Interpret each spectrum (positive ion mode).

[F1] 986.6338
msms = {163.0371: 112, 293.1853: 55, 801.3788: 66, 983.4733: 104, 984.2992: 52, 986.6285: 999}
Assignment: Unknown. Retention time: 307 s.

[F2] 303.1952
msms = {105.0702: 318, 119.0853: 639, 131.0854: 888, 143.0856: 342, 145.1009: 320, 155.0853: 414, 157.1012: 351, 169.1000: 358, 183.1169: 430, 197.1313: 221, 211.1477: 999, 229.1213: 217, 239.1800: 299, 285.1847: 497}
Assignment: The ion is C19H27O3+. Retention time: 225 s.
Assigned peaks: 285.1847 C19H25O2+ loss of H2O; 239.1800 C18H23+ loss of CH2O2 + H2O; 229.1213 C15H17O2+ loss of C4H10O; 211.1477 C16H19+ loss of C3H8O3; 197.1313 C15H17+; 183.1169 C14H15+; 169.1000 C13H13+; 157.1012 C12H13+; 155.0853 C12H11+; 145.1009 C11H13+; 143.0856 C11H11+; 131.0854 C10H11+; 119.0853 C9H11+; 105.0702 C8H9+

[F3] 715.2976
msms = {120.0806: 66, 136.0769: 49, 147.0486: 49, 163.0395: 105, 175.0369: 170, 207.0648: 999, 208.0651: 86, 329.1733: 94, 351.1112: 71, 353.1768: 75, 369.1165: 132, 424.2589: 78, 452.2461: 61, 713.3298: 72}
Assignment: Unknown. Retention time: 281 s.

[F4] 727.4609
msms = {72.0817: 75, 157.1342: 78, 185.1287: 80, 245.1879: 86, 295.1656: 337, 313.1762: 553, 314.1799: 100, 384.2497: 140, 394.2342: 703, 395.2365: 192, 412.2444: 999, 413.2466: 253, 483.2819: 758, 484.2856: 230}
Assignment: Not annotated. Retention time: 363 s.

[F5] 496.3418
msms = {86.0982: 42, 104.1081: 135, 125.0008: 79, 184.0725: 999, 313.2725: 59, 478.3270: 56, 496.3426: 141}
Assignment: Level 3: LPC 16:0 | C24H50NO7P | [M+H]+. Retention time: 422 s.
Assigned peaks: 496.3426 precursor; 478.3270 C24H49NO6P+ loss of H2O; 313.2725 C19H37O3+; 184.0725 C5H15NO4P+

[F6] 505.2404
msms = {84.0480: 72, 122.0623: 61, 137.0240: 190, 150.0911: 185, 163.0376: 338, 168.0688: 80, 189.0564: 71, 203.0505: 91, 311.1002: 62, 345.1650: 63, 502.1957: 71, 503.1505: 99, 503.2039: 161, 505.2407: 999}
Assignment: Unknown. Retention time: 227 s.

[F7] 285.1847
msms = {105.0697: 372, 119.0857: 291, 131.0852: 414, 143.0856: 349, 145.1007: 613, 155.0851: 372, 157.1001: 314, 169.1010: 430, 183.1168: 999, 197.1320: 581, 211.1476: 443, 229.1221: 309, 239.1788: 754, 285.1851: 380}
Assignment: The ion is C19H25O2+. Retention time: 225 s.
Assigned peaks: 285.1851 precursor; 239.1788 C18H23+ loss of CH2O2; 229.1221 C15H17O2+ loss of C4H8; 211.1476 C16H19+ loss of C3H6O2; 197.1320 C15H17+ loss of C4H8O2; 183.1168 C14H15+; 169.1010 C13H13+; 157.1001 C12H13+; 155.0851 C12H11+; 145.1007 C11H13+; 143.0856 C11H11+; 131.0852 C10H11+; 119.0857 C9H11+; 105.0697 C8H9+

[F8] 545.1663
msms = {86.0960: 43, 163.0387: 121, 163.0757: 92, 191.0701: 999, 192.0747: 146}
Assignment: The ion is C27H29O12+. Class: Organooxygen compounds. Retention time: 279 s.
Assigned peaks: 191.0701 C11H11O3+; 163.0757 C10H11O2+

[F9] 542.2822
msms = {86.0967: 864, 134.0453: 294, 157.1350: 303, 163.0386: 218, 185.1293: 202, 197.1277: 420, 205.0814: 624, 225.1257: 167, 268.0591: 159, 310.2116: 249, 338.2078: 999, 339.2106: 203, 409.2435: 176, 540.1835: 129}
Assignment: Likely formula C24H39N5O9 ([M+H]+, ion C24H40N5O9+). Retention time: 232 s.
Assigned peaks: 338.2078 C17H28N3O4+; 310.2116 C16H28N3O3+; 268.0591 C15H10NO4+; 225.1257 C14H15N3+•; 205.0814 C7H13N2O5+; 197.1277 C10H17N2O2+; 86.0967 C5H12N+

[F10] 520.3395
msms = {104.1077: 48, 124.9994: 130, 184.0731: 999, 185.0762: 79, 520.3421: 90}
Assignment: LPC 18:2, C26H50NO7P, [M+H]+; lysophosphatidylcholine by its class-specific fragments. Retention time: 407 s.
Assigned peaks: 520.3421 precursor; 184.0731 C5H15NO4P+; 124.9994 C2H6O4P+; 104.1077 C5H14NO+

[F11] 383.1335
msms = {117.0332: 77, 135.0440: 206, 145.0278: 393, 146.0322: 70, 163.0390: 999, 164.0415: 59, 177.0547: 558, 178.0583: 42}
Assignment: Likely formula C18H22O9 ([M+H]+, ion C18H23O9+). Retention time: 228 s.
Assigned peaks: 177.0547 C10H9O3+; 145.0278 C9H5O2+; 135.0440 C8H7O2+; 117.0332 C8H5O+
Ranked candidates for C18H22O9 [M+H]+: 0.44 Ethyl chlorogenate, CCOC(=O)C1(O)CC(O)C(O)C(OC(=O)C=Cc2ccc(O)c(O)c2)C1; 0.06 Ethyl 4-O-caffeoylquinate, CCOC(=O)C1(O)CC(O)C(OC(=O)C=Cc2ccc(O)c(O)c2)C(O)C1; 0.03 COC(=O)C1(O)CC(O)C(OC(=O)C=Cc2ccc(O)c(OC)c2)C(O)C1; 0.47 other

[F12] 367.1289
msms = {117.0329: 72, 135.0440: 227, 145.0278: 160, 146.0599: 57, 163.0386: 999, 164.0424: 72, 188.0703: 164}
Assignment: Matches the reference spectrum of N-Caffeoyltryptophan. Formula C20H18N2O5, ion [M+H]+, structure O=C(C=Cc1ccc(O)c(O)c1)NC(Cc1c[nH]c2ccccc12)C(=O)O. Retention time: 269 s.
Assigned peaks: 188.0703 C11H10NO2+ (*C(Cc1c[nH]c2ccccc12)C(=O)O); 146.0599 C9H8NO+; 145.0278 C9H5O2+; 135.0440 C8H7O2+ (*C=Cc1ccc(O)c(O)c1); 117.0329 C8H5O+

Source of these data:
Source given for the study: food metagenome
MS platform: maXis
Method: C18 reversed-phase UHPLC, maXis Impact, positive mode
Extract: ethanol
Material: coffee
Data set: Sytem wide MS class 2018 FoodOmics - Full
